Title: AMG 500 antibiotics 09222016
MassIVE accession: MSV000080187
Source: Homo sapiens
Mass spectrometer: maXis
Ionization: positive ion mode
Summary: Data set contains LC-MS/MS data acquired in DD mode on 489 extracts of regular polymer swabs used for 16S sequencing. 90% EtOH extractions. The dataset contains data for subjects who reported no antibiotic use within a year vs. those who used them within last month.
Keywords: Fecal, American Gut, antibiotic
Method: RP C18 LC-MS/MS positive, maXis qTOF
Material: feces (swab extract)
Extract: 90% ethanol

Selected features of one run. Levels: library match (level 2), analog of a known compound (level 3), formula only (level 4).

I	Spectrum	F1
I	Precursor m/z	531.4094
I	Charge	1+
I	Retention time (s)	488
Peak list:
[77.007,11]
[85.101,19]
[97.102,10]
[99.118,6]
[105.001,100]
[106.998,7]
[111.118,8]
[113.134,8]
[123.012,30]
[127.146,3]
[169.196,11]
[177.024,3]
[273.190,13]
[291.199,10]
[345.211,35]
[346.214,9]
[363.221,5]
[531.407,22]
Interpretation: C30H58O5S, [M+H]+, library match (level 2). SMILES CCCCCCCCCCCCOC(=O)CCSCCC(=O)OCCCCCCC(O)CCCCC The spectrum does not place double bonds or branches.
Peaks:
- 77.007 = C2H5OS+
- 85.101 = C6H13+
- 97.102 = C7H13+
- 99.118 = C7H15+
- 105.001 = C3H5O2S+
- 111.118 = C8H15+
- 113.134 = C8H17+
- 123.012 = C3H7O3S+
- 169.196 = C12H25+
- 177.024 = C6H9O4S+
- 273.190 = C15H29O2S+
- 345.211 = C18H33O4S+
- 363.221 = C18H35O5S+
- 531.407 = C30H59O5S+ (precursor)

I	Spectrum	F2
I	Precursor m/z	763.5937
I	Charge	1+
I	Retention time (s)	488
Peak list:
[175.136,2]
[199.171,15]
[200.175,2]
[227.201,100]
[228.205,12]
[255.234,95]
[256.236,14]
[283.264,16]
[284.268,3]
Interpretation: Composition C42H83O11+; not identified further. This ion alone may not settle the call.
Peaks:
- 199.171 = C12H23O2+
- 227.201 = C14H27O2+
- 255.234 = C16H31O2+
- 283.264 = C18H35O2+

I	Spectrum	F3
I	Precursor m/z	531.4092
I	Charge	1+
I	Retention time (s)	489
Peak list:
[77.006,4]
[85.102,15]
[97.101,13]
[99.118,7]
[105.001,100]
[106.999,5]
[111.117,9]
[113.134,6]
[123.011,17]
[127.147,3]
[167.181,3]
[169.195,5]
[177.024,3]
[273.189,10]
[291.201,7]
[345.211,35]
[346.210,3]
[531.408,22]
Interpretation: C30H58O5S, [M+H]+, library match (level 2). SMILES O(CCCCCCC(O)CCCCC)C(=O)CCSCCC(=O)OCCCCCCCCCCCC Chain, branch and double-bond positions are not determined. (Carboxylic acids and derivatives).
Peaks:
- 77.006 = C2H5OS+
- 85.102 = C6H13+
- 97.101 = C7H13+
- 99.118 = C7H15+
- 105.001 = C3H5O2S+
- 111.117 = C8H15+
- 113.134 = C8H17+
- 123.011 = C3H7O3S+
- 167.181 = C12H23+
- 169.195 = C12H25+
- 177.024 = C6H9O4S+
- 273.189 = C15H29O2S+
- 291.201 = C15H31O3S+
- 345.211 = C18H33O4S+
- 531.408 = C30H59O5S+ (precursor)
